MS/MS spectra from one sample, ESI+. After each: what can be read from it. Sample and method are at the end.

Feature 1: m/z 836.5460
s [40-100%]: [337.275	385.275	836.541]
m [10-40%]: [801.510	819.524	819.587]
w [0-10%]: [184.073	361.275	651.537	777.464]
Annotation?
Likely formula C46H75O10P ([M+NH4]+, ion C46H79NO10P+). Estimated probability 0.96. RT 4.6 min.
Peak formulas, by exact mass: m/z 337.275 C21H37O3+; m/z 361.275 C23H37O3+; m/z 385.275 C25H37O3+; m/z 801.510 C46H74O9P+ (H2O + NH3 lost); m/z 836.541 C46H79NO10P+ (precursor)

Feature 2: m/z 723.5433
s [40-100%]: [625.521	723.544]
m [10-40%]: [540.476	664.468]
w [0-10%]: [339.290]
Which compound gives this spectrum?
Likely formula C39H77N2O6P ([M+Na]+, ion C39H77N2NaO6P+). Estimated probability 0.96. RT 5.3 min.
Peak formulas, by exact mass: m/z 664.468 C36H68NNaO6P+ (C3H9N lost); m/z 723.544 C39H77N2NaO6P+ (precursor)

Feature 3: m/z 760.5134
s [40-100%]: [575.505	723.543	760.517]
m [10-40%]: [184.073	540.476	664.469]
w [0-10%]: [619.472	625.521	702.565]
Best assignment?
[M+H]+ of PS 34:2, C40H74NO10P (rule-based lipid annotation). RT 5.3 min.
Peak formulas, by exact mass: m/z 575.505 C37H67O4+; m/z 619.472 C34H68O7P+; m/z 664.469 C38H67NO6P+ (C2H8O4 lost); m/z 760.517 C40H75NO10P+ (precursor)

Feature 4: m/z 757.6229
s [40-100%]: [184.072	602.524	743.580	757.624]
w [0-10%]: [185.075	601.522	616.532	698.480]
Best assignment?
Fragments are those of a sphingomyelin. Mass fits SM 38:2;O2, C43H85N2O6P, as [M+H]+. Sum composition; the individual chains are not resolved. RT 6.6 min.

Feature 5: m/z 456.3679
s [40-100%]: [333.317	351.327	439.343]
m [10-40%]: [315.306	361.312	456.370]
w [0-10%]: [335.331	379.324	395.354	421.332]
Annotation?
Likely formula C26H46O5 ([M+NH4]+, ion C26H50NO5+). Estimated probability 0.99. RT 4.0 min.
Structure candidates for C26H46O5 [M+NH4]+, most likely first: CCCCCCCCCCCCCCCCCC=C1CC(CO)(COC(C)=O)OC1=O, p=0.46; not listed, p=0.54
Peak formulas, by exact mass: m/z 315.306 C23H39+; m/z 333.317 C23H41O+; m/z 335.331 C23H43O+; m/z 351.327 C23H43O2+; m/z 361.312 C24H41O2+ (C2H9NO3 lost); m/z 395.354 C25H47O3+ (CH3NO2 lost); m/z 421.332 C26H45O4+ (H2O + NH3 lost); m/z 439.343 C26H47O5+ (NH3 lost); m/z 456.370 C26H50NO5+ (precursor)

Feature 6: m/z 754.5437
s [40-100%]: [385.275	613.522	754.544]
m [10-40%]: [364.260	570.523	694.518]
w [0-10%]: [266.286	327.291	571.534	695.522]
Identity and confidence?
[M+H]+ of PE 37:4, C42H76NO8P (rule-based lipid annotation). RT 6.5 min.
Peak formulas, by exact mass: m/z 266.286 C18H36N+; m/z 327.291 C20H39O3+; m/z 364.260 C18H39NO4P+; m/z 385.275 C25H37O3+; m/z 613.522 C40H69O4+; m/z 694.518 C40H73NO6P+ (C2H4O2 lost); m/z 754.544 C42H77NO8P+ (precursor)

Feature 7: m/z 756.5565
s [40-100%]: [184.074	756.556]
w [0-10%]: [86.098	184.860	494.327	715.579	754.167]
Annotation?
Fragments are those of a phosphatidylcholine. Mass fits PC 34:3, C42H78NO8P, as [M+H]+. Sum composition; the individual chains are not resolved. RT 5.7 min.
Peak formulas, by exact mass: m/z 494.327 C24H49NO7P+; m/z 756.556 C42H79NO8P+ (precursor)

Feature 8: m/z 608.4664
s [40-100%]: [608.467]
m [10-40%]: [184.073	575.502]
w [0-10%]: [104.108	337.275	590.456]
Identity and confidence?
[M+H]+ of LPC 24:0, C32H66NO7P (rule-based lipid annotation). RT 5.2 min.
Peak formulas, by exact mass: m/z 104.108 C5H14NO+; m/z 590.456 C32H65NO6P+ (H2O lost); m/z 608.467 C32H67NO7P+ (precursor)

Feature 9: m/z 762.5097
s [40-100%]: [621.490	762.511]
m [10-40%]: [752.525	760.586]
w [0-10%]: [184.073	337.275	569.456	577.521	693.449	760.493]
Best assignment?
Lipid: PE 38:7 (C43H72NO8P, [M+H]+). Only the total of carbons and double bonds is known. RT 5.6 min.
Peak formulas, by exact mass: m/z 337.275 C21H37O3+; m/z 621.490 C41H65O4+; m/z 693.449 C39H66O8P+ (C4H7N lost); m/z 762.511 C43H73NO8P+ (precursor)

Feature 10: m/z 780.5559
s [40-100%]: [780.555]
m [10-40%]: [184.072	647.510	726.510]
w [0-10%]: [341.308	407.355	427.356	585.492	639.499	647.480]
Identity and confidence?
Fragments are those of a phosphatidylcholine. Mass fits PC 36:5, C44H78NO8P, as [M+H]+. RT 4.9 min.
Peak formulas, by exact mass: m/z 341.308 C24H39N+•; m/z 427.356 C29H47O2+; m/z 647.480 C39H68O5P+; m/z 726.510 C40H73NO8P+ (C4H6 lost); m/z 780.555 C44H79NO8P+ (precursor)

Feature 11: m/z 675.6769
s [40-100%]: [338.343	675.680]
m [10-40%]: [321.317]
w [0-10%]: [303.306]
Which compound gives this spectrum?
Composition C44H87N2O2+; not identified further. Estimated probability 0.98. RT 4.5 min.
Peak formulas, by exact mass: m/z 303.306 C22H39+; m/z 321.317 C22H41O+; m/z 338.343 C22H44NO+; m/z 675.680 C44H87N2O2+ (precursor)

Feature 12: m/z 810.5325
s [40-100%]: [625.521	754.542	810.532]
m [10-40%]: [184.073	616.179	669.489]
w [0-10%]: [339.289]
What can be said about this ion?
[M+H]+ of PS 38:5, C44H76NO10P (rule-based lipid annotation). RT 5.4 min.
Peak formulas, by exact mass: m/z 339.289 C21H39O3+; m/z 754.542 C42H77NO8P+ (C2O2 lost); m/z 810.532 C44H77NO10P+ (precursor)

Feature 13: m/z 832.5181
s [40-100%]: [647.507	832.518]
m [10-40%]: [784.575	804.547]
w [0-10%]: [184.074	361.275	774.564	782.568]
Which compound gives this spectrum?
Lipid: PS 40:8 (C46H74NO10P, [M+H]+). RT 4.9 min.
Peak formulas, by exact mass: m/z 361.275 C23H37O3+; m/z 832.518 C46H75NO10P+ (precursor)

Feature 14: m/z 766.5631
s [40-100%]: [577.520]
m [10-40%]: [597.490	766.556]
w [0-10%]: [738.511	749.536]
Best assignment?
Fragments are those of a phosphatidylglycerol (or its isomer BMP). Mass fits PG 34:1, C40H77O10P, as [M+NH4]+. RT 5.8 min.
Peak formulas, by exact mass: m/z 577.520 C37H69O4+; m/z 749.536 C40H78O10P+ (NH3 lost); m/z 766.556 C40H81NO10P+ (precursor)

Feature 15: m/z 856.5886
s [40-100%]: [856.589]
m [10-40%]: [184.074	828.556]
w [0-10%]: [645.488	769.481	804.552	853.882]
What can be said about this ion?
Lipid: PC 42:9 (C50H82NO8P, [M+H]+). RT 5.9 min.
Peak formulas, by exact mass: m/z 769.481 C45H70O8P+ (C5H13N lost); m/z 804.552 C46H79NO8P+ (C4H4 lost); m/z 828.556 C48H79NO8P+ (C2H4 lost); m/z 856.589 C50H83NO8P+ (precursor)

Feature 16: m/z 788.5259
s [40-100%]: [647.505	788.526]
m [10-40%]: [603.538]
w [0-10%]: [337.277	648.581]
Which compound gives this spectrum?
PE 40:8, C45H74NO8P, [M+H]+; phosphatidylethanolamine by its class-specific fragments. RT 5.9 min.
Peak formulas, by exact mass: m/z 603.538 C39H71O4+; m/z 647.505 C43H67O4+; m/z 788.526 C45H75NO8P+ (precursor)

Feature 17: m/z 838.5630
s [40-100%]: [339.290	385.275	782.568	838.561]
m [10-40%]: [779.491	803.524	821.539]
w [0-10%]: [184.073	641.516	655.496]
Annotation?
Composition C46H81NO10P+; not identified further. Likely class: Glycerophospholipids. Estimated probability 1.00. RT 5.1 min.
Peak formulas, by exact mass: m/z 339.290 C21H39O3+; m/z 385.275 C25H37O3+; m/z 655.496 C41H67O6+; m/z 779.491 C43H72O10P+ (C3H9N lost); m/z 782.568 C44H81NO8P+ (C2O2 lost); m/z 803.524 C46H76O9P+ (H2O + NH3 lost); m/z 838.561 C46H81NO10P+ (precursor)

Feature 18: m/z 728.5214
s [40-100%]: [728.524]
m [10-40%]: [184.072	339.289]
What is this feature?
[M+H]+ of PC 32:3, C40H74NO8P (rule-based lipid annotation). RT 5.1 min.
Peak formulas, by exact mass: m/z 339.289 C21H39O3+; m/z 728.524 C40H75NO8P+ (precursor)

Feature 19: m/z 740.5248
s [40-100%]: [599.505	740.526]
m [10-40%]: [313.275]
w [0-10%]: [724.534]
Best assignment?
Fragments are those of a phosphatidylethanolamine. Mass fits PE 36:4, C41H74NO8P, as [M+H]+. Only the total of carbons and double bonds is known. RT 6.4 min.
Peak formulas, by exact mass: m/z 313.275 C19H37O3+; m/z 599.505 C39H67O4+; m/z 740.526 C41H75NO8P+ (precursor)

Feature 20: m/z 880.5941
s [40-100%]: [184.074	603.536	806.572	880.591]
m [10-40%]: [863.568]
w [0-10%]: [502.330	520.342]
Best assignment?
Level 3: PI 36:2 | C45H83O13P | [M+NH4]+. Only the total of carbons and double bonds is known. RT 5.8 min.
Peak formulas, by exact mass: m/z 520.342 C26H51NO7P+; m/z 603.536 C39H71O4+; m/z 863.568 C45H84O13P+ (NH3 lost); m/z 880.591 C45H87NO13P+ (precursor)

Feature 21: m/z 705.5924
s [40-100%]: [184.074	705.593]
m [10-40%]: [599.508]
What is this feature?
Lipid SM 34:0;O2 (C39H81N2O6P, [M+H]+); chains and positions are not fixed. Estimated probability 0.95. RT 6.1 min.

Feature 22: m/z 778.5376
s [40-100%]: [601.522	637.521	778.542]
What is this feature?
Level 3: PE 39:6 | C44H76NO8P | [M+H]+. RT 6.5 min.
Peak formulas, by exact mass: m/z 601.522 C39H69O4+; m/z 637.521 C42H69O4+; m/z 778.542 C44H77NO8P+ (precursor)

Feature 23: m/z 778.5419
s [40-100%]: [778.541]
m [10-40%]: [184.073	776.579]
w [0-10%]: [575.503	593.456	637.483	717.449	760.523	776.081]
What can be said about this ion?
phosphatidylcholine; PC 36:6; C44H76NO8P; [M+H]+. RT 5.3 min.

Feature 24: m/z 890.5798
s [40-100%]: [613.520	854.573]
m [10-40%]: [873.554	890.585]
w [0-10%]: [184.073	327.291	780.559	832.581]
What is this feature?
Composition C46H85NO13P+; not identified further. Estimated probability 0.99. RT 5.6 min.
Peak formulas, by exact mass: m/z 327.291 C20H39O3+; m/z 613.520 C40H69O4+; m/z 873.554 C46H82O13P+ (NH3 lost); m/z 890.585 C46H85NO13P+ (precursor)

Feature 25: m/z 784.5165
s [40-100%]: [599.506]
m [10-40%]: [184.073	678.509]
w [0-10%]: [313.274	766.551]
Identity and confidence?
Lipid: PS 36:4 (C42H74NO10P, [M+H]+). RT 5.3 min.
Peak formulas, by exact mass: m/z 313.274 C19H37O3+; m/z 599.506 C39H67O4+

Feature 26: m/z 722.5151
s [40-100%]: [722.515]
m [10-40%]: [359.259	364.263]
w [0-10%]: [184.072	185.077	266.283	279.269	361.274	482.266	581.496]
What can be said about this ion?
Composition C41H73NO7P+; not identified further. Estimated probability 1.00. RT 6.3 min.
Peak formulas, by exact mass: m/z 266.283 C18H36N+; m/z 359.259 C23H35O3+; m/z 361.274 C23H37O3+; m/z 482.266 C25H41NO6P+; m/z 581.496 C39H65O3+; m/z 722.515 C41H73NO7P+ (precursor)

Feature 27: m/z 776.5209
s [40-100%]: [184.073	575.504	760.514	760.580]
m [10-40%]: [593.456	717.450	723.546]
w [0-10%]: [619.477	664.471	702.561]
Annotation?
Lipid PC 34:4 (C42H76NO8P, [M+Na]+); chains and positions are not fixed. Estimated probability 0.92. RT 5.3 min.
Peak formulas, by exact mass: m/z 717.450 C39H67NaO8P+ (C3H9N lost)

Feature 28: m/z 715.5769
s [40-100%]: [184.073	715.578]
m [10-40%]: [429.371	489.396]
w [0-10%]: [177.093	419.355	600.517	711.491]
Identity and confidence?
Fragments are those of a sphingomyelin. Mass fits SM 35:2;O2, C40H79N2O6P, as [M+H]+. RT 5.7 min.
Peak formulas, by exact mass: m/z 419.355 C27H47O3+; m/z 715.578 C40H80N2O6P+ (precursor)

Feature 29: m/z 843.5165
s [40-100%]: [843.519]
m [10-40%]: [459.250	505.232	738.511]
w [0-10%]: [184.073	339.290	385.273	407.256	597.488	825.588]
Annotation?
Likely formula C46H77O10P ([M+Na]+, ion C46H77NaO10P+). Estimated probability 0.93. RT 5.0 min.
Peak formulas, by exact mass: m/z 339.290 C21H39O3+; m/z 505.232 C25H39NaO7P+; m/z 843.519 C46H77NaO10P+ (precursor)

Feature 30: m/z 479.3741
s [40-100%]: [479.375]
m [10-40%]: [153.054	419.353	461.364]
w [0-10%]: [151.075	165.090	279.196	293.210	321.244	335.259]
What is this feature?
Composition C29H51O5+; not identified further. Estimated probability 0.93. RT 4.2 min.
Peak formulas, by exact mass: m/z 151.075 C9H11O2+; m/z 165.090 C10H13O2+; m/z 279.196 C17H27O3+; m/z 293.210 C18H29O3+; m/z 321.244 C20H33O3+; m/z 335.259 C21H35O3+; m/z 419.353 C27H47O3+ (C2H4O2 lost); m/z 461.364 C29H49O4+ (H2O lost); m/z 479.375 C29H51O5+ (precursor)

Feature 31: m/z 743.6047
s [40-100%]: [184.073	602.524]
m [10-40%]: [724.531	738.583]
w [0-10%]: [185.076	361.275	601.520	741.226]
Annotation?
Lipid: SM 37:2;O2 (C42H83N2O6P, [M+H]+). RT 6.6 min.
Peak formulas, by exact mass: m/z 361.275 C23H37O3+

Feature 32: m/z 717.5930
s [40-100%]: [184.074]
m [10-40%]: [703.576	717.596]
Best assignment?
Lipid: SM 35:1;O2 (C40H81N2O6P, [M+H]+). RT 5.8 min.
Peak formulas, by exact mass: m/z 703.576 C39H80N2O6P+ (CH2 lost); m/z 717.596 C40H82N2O6P+ (precursor)

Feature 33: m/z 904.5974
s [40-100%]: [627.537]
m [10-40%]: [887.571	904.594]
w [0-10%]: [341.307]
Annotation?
Likely formula C47H83O13P ([M+NH4]+, ion C47H87NO13P+). Estimated probability 0.99. RT 5.8 min.
Peak formulas, by exact mass: m/z 341.307 C21H41O3+; m/z 627.537 C41H71O4+; m/z 887.571 C47H84O13P+ (NH3 lost); m/z 904.594 C47H87NO13P+ (precursor)

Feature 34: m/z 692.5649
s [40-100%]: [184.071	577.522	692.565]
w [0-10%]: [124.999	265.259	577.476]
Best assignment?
Composition C38H79NO7P+; not identified further. Estimated probability 0.98. RT 6.4 min.
Peak formulas, by exact mass: m/z 577.476 C36H66O3P+; m/z 577.522 C37H69O4+; m/z 692.565 C38H79NO7P+ (precursor)

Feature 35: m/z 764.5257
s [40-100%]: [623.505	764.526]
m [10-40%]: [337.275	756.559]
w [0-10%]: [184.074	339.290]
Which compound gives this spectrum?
Composition C43H75NO8P+; not identified further. Estimated probability 0.99. RT 6.0 min.
Peak formulas, by exact mass: m/z 337.275 C21H37O3+; m/z 623.505 C41H67O4+; m/z 764.526 C43H75NO8P+ (precursor)

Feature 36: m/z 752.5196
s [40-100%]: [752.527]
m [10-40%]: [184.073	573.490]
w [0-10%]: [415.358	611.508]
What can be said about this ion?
[M+H]+ of PC 34:5, C42H74NO8P (rule-based lipid annotation). RT 4.9 min.
Peak formulas, by exact mass: m/z 415.358 C28H47O2+; m/z 573.490 C37H65O4+; m/z 752.527 C42H75NO8P+ (precursor)

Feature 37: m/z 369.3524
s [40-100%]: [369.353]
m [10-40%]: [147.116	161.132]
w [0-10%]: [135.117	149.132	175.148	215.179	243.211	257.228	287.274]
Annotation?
Composition C27H45+; not identified further. Estimated probability 1.00. RT 6.0 min.
Peak formulas, by exact mass: m/z 135.117 C10H15+; m/z 147.116 C11H15+; m/z 149.132 C11H17+; m/z 161.132 C12H17+; m/z 175.148 C13H19+; m/z 215.179 C16H23+; m/z 243.211 C18H27+; m/z 257.228 C19H29+; m/z 287.274 C21H35+ (C6H10 lost); m/z 369.353 C27H45+ (precursor)

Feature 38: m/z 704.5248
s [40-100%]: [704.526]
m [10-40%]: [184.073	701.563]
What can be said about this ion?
PC 30:1, C38H74NO8P, [M+H]+; phosphatidylcholine by its class-specific fragments. RT 5.4 min.

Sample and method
Source: Rattus norvegicus
Study design: Rats received bilateral rotator cuff tears of the supraspinatus muscle. Muscle lipidomes were profiled at 0, 10, 30 and 60 days after surgery to follow changes over time.
Preparation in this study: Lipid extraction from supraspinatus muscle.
Run details: setting: right shoulder; health: rotator cuff tear; time: 30 days after surgery; material: supraspinatus muscle
Study: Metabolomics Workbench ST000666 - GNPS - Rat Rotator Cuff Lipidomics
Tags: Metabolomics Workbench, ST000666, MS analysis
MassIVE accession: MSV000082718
